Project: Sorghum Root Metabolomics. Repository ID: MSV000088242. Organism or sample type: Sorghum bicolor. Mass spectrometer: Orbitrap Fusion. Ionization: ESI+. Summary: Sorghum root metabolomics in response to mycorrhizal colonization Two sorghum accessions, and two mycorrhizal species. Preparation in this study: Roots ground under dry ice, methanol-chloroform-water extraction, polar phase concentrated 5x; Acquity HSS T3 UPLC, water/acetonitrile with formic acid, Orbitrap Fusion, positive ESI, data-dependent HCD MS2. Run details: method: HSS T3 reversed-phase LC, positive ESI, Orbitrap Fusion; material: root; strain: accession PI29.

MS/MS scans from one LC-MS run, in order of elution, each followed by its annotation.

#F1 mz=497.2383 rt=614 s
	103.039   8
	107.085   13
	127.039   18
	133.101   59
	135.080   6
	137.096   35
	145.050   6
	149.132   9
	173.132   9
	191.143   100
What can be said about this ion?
The ion is C25H37O10+. Likely class: Fatty Acyls.
Annotated peaks: 191.143 C13H19O+; 173.132 C13H17+; 149.132 C11H17+; 145.050 C6H9O4+; 137.096 C9H13O+; 135.080 C9H11O+; 133.101 C10H13+; 127.039 C6H7O3+; 107.085 C8H11+; 103.039 C4H7O3+

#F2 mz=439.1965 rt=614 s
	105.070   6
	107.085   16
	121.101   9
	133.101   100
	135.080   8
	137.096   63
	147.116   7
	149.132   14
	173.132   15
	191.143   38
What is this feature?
The ion is C22H31O9+.
Annotated peaks: 191.143 C13H19O+; 173.132 C13H17+; 149.132 C11H17+; 147.116 C11H15+; 137.096 C9H13O+; 135.080 C9H11O+; 133.101 C10H13+; 121.101 C9H13+; 107.085 C8H11+; 105.070 C8H9+

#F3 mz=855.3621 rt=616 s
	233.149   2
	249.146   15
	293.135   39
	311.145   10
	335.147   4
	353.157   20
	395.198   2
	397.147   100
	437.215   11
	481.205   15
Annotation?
Unknown.

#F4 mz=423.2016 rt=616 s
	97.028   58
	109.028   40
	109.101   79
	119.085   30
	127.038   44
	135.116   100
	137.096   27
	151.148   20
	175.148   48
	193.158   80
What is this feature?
The ion is C22H31O8+.
Annotated peaks: 193.158 C13H21O+; 175.148 C13H19+; 151.148 C11H19+; 137.096 C9H13O+; 135.116 C10H15+; 127.038 C6H7O3+; 119.085 C9H11+; 109.101 C8H13+; 109.028 C6H5O2+; 97.028 C5H5O2+

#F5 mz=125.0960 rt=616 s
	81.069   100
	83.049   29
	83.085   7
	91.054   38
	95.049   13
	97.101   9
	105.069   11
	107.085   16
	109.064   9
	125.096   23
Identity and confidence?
C8H13O+; most likely C8H12O as [M+H]+. No structure assigned.
Possible structures for C8H12O [M+H]+ (probability): 0.06 3,4-dimethyl-2-methylidenecyclopentan-1-one, C=C1C(=O)CC(C)C1C; 0.04 4,4-dimethyl-2-methylidenecyclopentan-1-one, C=C1CC(C)(C)CC1=O; 0.90 other
Annotated peaks: 125.096 C8H13O+ (precursor); 109.064 C7H9O+ (CH4 lost); 107.085 C8H11+ (H2O lost); 97.101 C7H13+ (CO lost); 95.049 C6H7O+ (C2H6 lost); 91.054 C7H7+ (CH6O lost); 83.085 C6H11+ (C2H2O lost); 83.049 C5H7O+ (C3H6 lost); 81.069 C6H9+ (C2H4O lost)

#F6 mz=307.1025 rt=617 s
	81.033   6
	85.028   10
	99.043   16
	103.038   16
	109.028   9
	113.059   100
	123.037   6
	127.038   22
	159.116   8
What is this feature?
Ion formula probably C12H19O9+.
Possible structures (probability): 0.26 CC(O)(CC(=O)O)CC(=O)OC(=O)CC(C)(O)CC(=O)O as [M+H]+; 0.14 CC(O)(CC(=O)O)CC(=O)OCC1OC(O)C(O)C(O)C1O as [M+H-H2O]+; 0.12 CC(O)(CC(=O)O)CC(=O)OC(C)(CC(=O)O)CC(=O)O as [M+H]+; 0.48 other
Annotated peaks: 127.038 C6H7O3+ (C6H12O6 lost); 113.059 C6H9O2+ (C6H10O7 lost); 109.028 C6H5O2+ (C6H14O7 lost); 103.038 C4H7O3+; 99.043 C5H7O2+; 85.028 C4H5O2+; 81.033 C5H5O+

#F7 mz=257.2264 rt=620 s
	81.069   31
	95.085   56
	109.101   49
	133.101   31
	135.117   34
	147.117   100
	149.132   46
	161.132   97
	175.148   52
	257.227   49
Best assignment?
The ion is C19H29+.
Possible structures (probability): 0.11 Androstane-3,17-diol, CC12CCC3C(CCC4CC(O)CCC43C)C1CCC2O as [M+H-2H2O]+; 0.09 CC12CCCC1C1CC=C3CC(O)CCC3(C)C1CC2 as [M+H-H2O]+; 0.09 CC12CCCC=C1CCC1C2CCC2(C)C(O)CCC12 as [M+H-H2O]+; 0.71 other
Annotated peaks: 257.227 C19H29+ (precursor); 175.148 C13H19+ (C6H10 lost); 161.132 C12H17+ (C7H12 lost); 149.132 C11H17+ (C8H12 lost); 147.117 C11H15+ (C8H14 lost); 135.117 C10H15+ (C9H14 lost); 133.101 C10H13+ (C9H16 lost); 109.101 C8H13+ (C11H16 lost); 95.085 C7H11+ (C12H18 lost); 81.069 C6H9+ (C13H20 lost)

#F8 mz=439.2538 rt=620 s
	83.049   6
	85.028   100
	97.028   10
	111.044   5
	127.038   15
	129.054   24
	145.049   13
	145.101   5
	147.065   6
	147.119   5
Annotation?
C20H39O10+; most likely C20H38O10 as [M+H]+. No structure assigned.
Possible structures for C20H38O10 [M+H]+ (probability): 0.11 CCCCCCCCOC1OC(CO)C(O)C(O)C1OC1OC(C)C(O)C(O)C1O; 0.04 CCCCCCCCOC1OC(CO)C(OC2OC(C)C(O)C(O)C2O)C(O)C1O; 0.04 CCCCCCCCOC1OC(COC2OC(C)C(O)C(O)C2O)C(O)C(O)C1O; 0.03 CCCCCCCCOC1OC(CO)C(O)C(OC2OC(C)C(O)C(O)C2O)C1O; 0.78 other
Annotated peaks: 147.065 C6H11O4+; 145.101 C11H13+; 145.049 C6H9O4+; 129.054 C6H9O3+; 127.038 C6H7O3+; 111.044 C6H7O2+; 97.028 C5H5O2+; 85.028 C4H5O2+; 83.049 C5H7O+

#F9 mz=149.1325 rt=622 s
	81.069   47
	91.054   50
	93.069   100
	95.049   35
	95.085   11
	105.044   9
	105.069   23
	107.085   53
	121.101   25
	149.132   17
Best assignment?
The ion is C11H17+.
Annotated peaks: 149.132 C11H17+ (precursor); 121.101 C9H13+ (C2H4 lost); 107.085 C8H11+ (C3H6 lost); 105.069 C8H9+ (C3H8 lost); 95.085 C7H11+ (C4H6 lost); 93.069 C7H9+ (C4H8 lost); 91.054 C7H7+ (C4H10 lost); 81.069 C6H9+ (C5H8 lost)

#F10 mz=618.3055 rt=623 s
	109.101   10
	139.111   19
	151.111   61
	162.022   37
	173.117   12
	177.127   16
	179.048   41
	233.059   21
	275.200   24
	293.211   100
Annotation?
C28H48N3O10S+; most likely C28H47N3O10S as [M+H]+. No structure assigned.
Possible structures for C28H47N3O10S [M+H]+ (probability): 0.13 CCCCCC(=O)C=CC(SCC(NC(=O)CCC(N)C(=O)O)C(=O)NCC(=O)O)C(O)CCCCCCCC(=O)O (in silico); 0.03 CCCCCC(=O)CC(SCC(NC(=O)CCC(N)C(=O)O)C(=O)NCC(=O)O)C1OC1CCCCCCCC(=O)O (in silico); 0.84 other
Annotated peaks: 293.211 C18H29O3+; 275.200 C18H27O2+; 177.127 C12H17O+; 173.117 C9H17O3+; 162.022 C5H8NO3S+; 151.111 C10H15O+; 139.111 C9H15O+; 109.101 C8H13+

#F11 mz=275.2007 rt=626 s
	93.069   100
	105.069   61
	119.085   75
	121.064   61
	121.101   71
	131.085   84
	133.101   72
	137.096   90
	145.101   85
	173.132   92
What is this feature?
The ion is C18H27O2+.
Annotated peaks: 173.132 C13H17+ (C5H10O2 lost); 145.101 C11H13+ (C7H14O2 lost); 137.096 C9H13O+ (C9H14O lost); 133.101 C10H13+ (C8H14O2 lost); 131.085 C10H11+ (C8H16O2 lost); 121.101 C9H13+ (C9H14O2 lost); 121.064 C8H9O+ (C10H18O lost); 119.085 C9H11+ (C9H16O2 lost); 105.069 C8H9+ (C10H18O2 lost); 93.069 C7H9+ (C11H18O2 lost)

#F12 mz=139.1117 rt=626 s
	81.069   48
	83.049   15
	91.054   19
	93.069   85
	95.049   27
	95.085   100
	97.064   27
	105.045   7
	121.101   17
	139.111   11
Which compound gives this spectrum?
The ion is C9H15O+. Possibly an in-source product of F10.
Annotated peaks: 139.111 C9H15O+ (precursor); 121.101 C9H13+ (H2O lost); 97.064 C6H9O+ (C3H6 lost); 95.085 C7H11+ (C2H4O lost); 95.049 C6H7O+ (C3H8 lost); 93.069 C7H9+ (C2H6O lost); 91.054 C7H7+ (C2H8O lost); 83.049 C5H7O+ (C4H8 lost); 81.069 C6H9+ (C3H6O lost)

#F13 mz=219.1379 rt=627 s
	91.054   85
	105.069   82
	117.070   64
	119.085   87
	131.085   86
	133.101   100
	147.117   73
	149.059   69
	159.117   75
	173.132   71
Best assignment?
The ion is C14H19O2+.
Annotated peaks: 173.132 C13H17+ (CH2O2 lost); 159.117 C12H15+ (C2H4O2 lost); 149.059 C9H9O2+ (C5H10 lost); 147.117 C11H15+ (C3H4O2 lost); 133.101 C10H13+ (C4H6O2 lost); 131.085 C10H11+ (C4H8O2 lost); 119.085 C9H11+ (C5H8O2 lost); 117.070 C9H9+ (C5H10O2 lost); 105.069 C8H9+ (C6H10O2 lost); 91.054 C7H7+ (C7H12O2 lost)

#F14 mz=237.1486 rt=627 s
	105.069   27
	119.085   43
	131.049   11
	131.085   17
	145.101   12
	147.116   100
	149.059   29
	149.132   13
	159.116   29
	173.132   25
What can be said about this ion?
The ion is C14H21O3+.
Annotated peaks: 173.132 C13H17+ (CH2O2 + H2O lost); 159.116 C12H15+ (C2H6O3 lost); 149.132 C11H17+ (C3H4O3 lost); 149.059 C9H9O2+ (C5H12O lost); 147.116 C11H15+ (C3H6O3 lost); 145.101 C11H13+ (C3H8O3 lost); 131.085 C10H11+ (C4H10O3 lost); 119.085 C9H11+ (C5H10O3 lost); 105.069 C8H9+ (C6H12O3 lost)

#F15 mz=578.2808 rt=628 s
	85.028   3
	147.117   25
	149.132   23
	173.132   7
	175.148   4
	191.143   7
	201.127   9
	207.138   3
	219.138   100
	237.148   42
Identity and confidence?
C26H44NO13+; most likely C26H40O13 as [M+NH4]+. No structure assigned.
Annotated peaks: 237.148 C14H21O3+; 219.138 C14H19O2+; 201.127 C14H17O+; 191.143 C13H19O+; 173.132 C13H17+; 149.132 C11H17+; 147.117 C11H15+

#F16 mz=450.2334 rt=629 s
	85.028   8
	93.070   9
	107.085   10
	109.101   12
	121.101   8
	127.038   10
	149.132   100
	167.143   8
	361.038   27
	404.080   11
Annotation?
C20H36NO10+; most likely C20H32O10 as [M+NH4]+. No structure assigned.
Annotated peaks: 167.143 C11H19O+; 149.132 C11H17+; 127.038 C6H7O3+; 121.101 C9H13+; 109.101 C8H13+; 107.085 C8H11+; 93.070 C7H9+; 85.028 C4H5O2+

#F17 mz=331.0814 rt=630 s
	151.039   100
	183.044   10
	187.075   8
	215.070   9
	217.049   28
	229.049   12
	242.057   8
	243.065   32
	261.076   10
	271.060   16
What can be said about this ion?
The ion is C17H15O7+.
Annotated peaks: 261.076 C14H13O5+ (C3H2O2 lost); 243.065 C14H11O4+ (C3H4O3 lost); 229.049 C13H9O4+ (C4H6O3 lost); 217.049 C12H9O4+ (C5H6O3 lost); 215.070 C13H11O3+ (C4H4O4 lost); 187.075 C12H11O2+ (C5H4O5 lost); 183.044 C12H7O2+ (C5H8O5 lost); 151.039 C8H7O3+ (C9H8O4 lost)

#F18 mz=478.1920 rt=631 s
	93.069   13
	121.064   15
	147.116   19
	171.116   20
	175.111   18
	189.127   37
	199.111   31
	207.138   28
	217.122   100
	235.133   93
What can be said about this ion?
Ion formula probably C20H32NO12+.
Annotated peaks: 235.133 C14H19O3+; 217.122 C14H17O2+; 207.138 C13H19O2+; 199.111 C14H15O+; 189.127 C13H17O+; 175.111 C12H15O+; 171.116 C13H15+; 147.116 C11H15+; 121.064 C8H9O+; 93.069 C7H9+

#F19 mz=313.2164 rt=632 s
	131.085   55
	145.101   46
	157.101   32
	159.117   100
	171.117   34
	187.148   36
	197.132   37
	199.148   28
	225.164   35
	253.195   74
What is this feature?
The ion is C21H29O2+.
Annotated peaks: 225.164 C17H21+ (C4H8O2 lost); 199.148 C15H19+ (C6H10O2 lost); 197.132 C15H17+ (C6H12O2 lost); 187.148 C14H19+ (C7H10O2 lost); 171.117 C13H15+ (C8H14O2 lost); 159.117 C12H15+ (C9H14O2 lost); 157.101 C12H13+ (C9H16O2 lost); 145.101 C11H13+ (C10H16O2 lost); 131.085 C10H11+ (C11H18O2 lost)

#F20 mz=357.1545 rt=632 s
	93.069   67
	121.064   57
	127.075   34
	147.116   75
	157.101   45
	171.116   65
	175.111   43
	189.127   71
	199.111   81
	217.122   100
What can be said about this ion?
C17H25O8+; most likely C17H24O8 as [M+H]+. No structure assigned.
Annotated peaks: 217.122 C14H17O2+ (C3H8O6 lost); 199.111 C14H15O+ (C3H10O7 lost); 189.127 C13H17O+ (C4H8O7 lost); 175.111 C12H15O+ (C5H10O7 lost); 171.116 C13H15+ (C4H10O8 lost); 157.101 C12H13+; 147.116 C11H15+; 127.075 C7H11O2+; 121.064 C8H9O+; 93.069 C7H9+

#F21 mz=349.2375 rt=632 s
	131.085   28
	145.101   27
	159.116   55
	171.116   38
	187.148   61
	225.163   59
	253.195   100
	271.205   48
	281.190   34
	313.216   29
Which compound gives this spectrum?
The ion is C21H33O4+.
Annotated peaks: 313.216 C21H29O2+ (2 H2O lost); 281.190 C20H25O+ (CH8O3 lost); 271.205 C19H27O+ (C2H6O3 lost); 253.195 C19H25+ (C2H8O4 lost); 187.148 C14H19+ (C7H14O4 lost); 171.116 C13H15+ (C8H18O4 lost); 159.116 C12H15+ (C9H18O4 lost); 145.101 C11H13+; 131.085 C10H11+

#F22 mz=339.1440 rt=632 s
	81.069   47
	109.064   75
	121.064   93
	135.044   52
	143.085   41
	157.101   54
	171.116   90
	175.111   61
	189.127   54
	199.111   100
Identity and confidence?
Precursor ion composition C17H23O7+; no structure assigned.
Annotated peaks: 199.111 C14H15O+ (C3H8O6 lost); 189.127 C13H17O+ (C4H6O6 lost); 175.111 C12H15O+ (C5H8O6 lost); 171.116 C13H15+ (C4H8O7 lost); 157.101 C12H13+ (C5H10O7 lost); 143.085 C11H11+ (C6H12O7 lost); 135.044 C8H7O2+; 121.064 C8H9O+; 109.064 C7H9O+; 81.069 C6H9+

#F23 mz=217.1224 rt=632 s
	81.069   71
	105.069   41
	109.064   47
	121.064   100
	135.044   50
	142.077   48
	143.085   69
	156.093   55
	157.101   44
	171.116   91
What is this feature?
The ion is C14H17O2+.
Annotated peaks: 171.116 C13H15+ (CH2O2 lost); 157.101 C12H13+ (C2H4O2 lost); 156.093 C12H12+•; 143.085 C11H11+ (C3H6O2 lost); 142.077 C11H10+•; 135.044 C8H7O2+ (C6H10 lost); 121.064 C8H9O+ (C6H8O lost); 109.064 C7H9O+ (C7H8O lost); 105.069 C8H9+ (C6H8O2 lost); 81.069 C6H9+ (C8H8O2 lost)

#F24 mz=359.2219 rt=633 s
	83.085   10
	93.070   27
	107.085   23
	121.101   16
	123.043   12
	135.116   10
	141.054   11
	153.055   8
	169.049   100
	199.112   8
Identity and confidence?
C22H31O4+; most likely C22H30O4 as [M+H]+. No structure assigned.
Possible structures for C22H30O4 [M+H]+ (probability): 0.09 C=C1CCCC2C(C)C(C)(CC3=C(O)C(=O)C=C(OC)C3=O)CCC12C; 0.04 sorgoleone, C=CCC=CCC=CCCCCCCCC1=C(O)C(=O)C=C(OC)C1=O; 0.87 other
Annotated peaks: 199.112 C14H15O+ (C8H16O3 lost); 169.049 C8H9O4+ (C14H22 lost); 153.055 C8H9O3+; 141.054 C7H9O3+; 135.116 C10H15+; 123.043 C7H7O2+; 121.101 C9H13+; 107.085 C8H11+; 93.070 C7H9+; 83.085 C6H11+

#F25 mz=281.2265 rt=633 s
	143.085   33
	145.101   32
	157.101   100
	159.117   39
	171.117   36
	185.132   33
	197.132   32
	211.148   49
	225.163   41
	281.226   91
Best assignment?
The ion is C21H29+.
Annotated peaks: 281.226 C21H29+ (precursor); 225.163 C17H21+ (C4H8 lost); 211.148 C16H19+ (C5H10 lost); 197.132 C15H17+ (C6H12 lost); 185.132 C14H17+ (C7H12 lost); 171.117 C13H15+ (C8H14 lost); 159.117 C12H15+ (C9H14 lost); 157.101 C12H13+ (C9H16 lost); 145.101 C11H13+ (C10H16 lost); 143.085 C11H11+ (C10H18 lost)

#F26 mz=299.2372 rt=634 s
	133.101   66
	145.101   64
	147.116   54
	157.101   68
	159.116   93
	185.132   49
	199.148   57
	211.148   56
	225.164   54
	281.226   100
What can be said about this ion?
The ion is C21H31O+. Likely class: Steroids and steroid derivatives.
Annotated peaks: 281.226 C21H29+ (H2O lost); 225.164 C17H21+ (C4H10O lost); 211.148 C16H19+ (C5H12O lost); 199.148 C15H19+ (C6H12O lost); 185.132 C14H17+ (C7H14O lost); 159.116 C12H15+ (C9H16O lost); 157.101 C12H13+ (C9H18O lost); 147.116 C11H15+ (C10H16O lost); 145.101 C11H13+ (C10H18O lost); 133.101 C10H13+ (C11H18O lost)

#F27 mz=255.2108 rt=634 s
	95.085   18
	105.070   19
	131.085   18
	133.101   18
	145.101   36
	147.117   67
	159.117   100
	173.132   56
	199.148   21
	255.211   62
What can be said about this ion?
The ion is C19H27+. Likely class: Steroids and steroid derivatives.
Annotated peaks: 255.211 C19H27+ (precursor); 199.148 C15H19+ (C4H8 lost); 173.132 C13H17+ (C6H10 lost); 159.117 C12H15+ (C7H12 lost); 147.117 C11H15+ (C8H12 lost); 145.101 C11H13+ (C8H14 lost); 133.101 C10H13+ (C9H14 lost); 131.085 C10H11+ (C9H16 lost); 105.070 C8H9+ (C11H18 lost); 95.085 C7H11+ (C12H16 lost)

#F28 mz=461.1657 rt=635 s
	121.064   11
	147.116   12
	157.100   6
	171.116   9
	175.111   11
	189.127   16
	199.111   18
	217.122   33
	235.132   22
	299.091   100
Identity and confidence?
Ion formula probably C20H29O12+. This ion alone may not settle the call.
Annotated peaks: 299.091 C17H15O5+ (C3H14O7 lost); 235.132 C14H19O3+; 217.122 C14H17O2+; 199.111 C14H15O+; 189.127 C13H17O+; 175.111 C12H15O+; 171.116 C13H15+; 157.100 C12H13+; 147.116 C11H15+; 121.064 C8H9O+

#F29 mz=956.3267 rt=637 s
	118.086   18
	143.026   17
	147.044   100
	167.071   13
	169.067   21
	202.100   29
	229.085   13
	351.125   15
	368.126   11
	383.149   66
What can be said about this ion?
Not annotated.

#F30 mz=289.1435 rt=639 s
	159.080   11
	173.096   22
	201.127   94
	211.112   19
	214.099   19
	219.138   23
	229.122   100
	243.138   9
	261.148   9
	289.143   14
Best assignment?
The ion is C17H21O4+.
Annotated peaks: 289.143 C17H21O4+ (precursor); 261.148 C16H21O3+ (CO lost); 243.138 C16H19O2+ (CH2O2 lost); 229.122 C15H17O2+ (C2H4O2 lost); 219.138 C14H19O2+ (C3H2O2 lost); 214.099 C14H14O2+•; 211.112 C15H15O+ (C2H6O3 lost); 201.127 C14H17O+ (C3H4O3 lost); 173.096 C12H13O+ (C5H8O3 lost); 159.080 C11H11O+ (C6H10O3 lost)
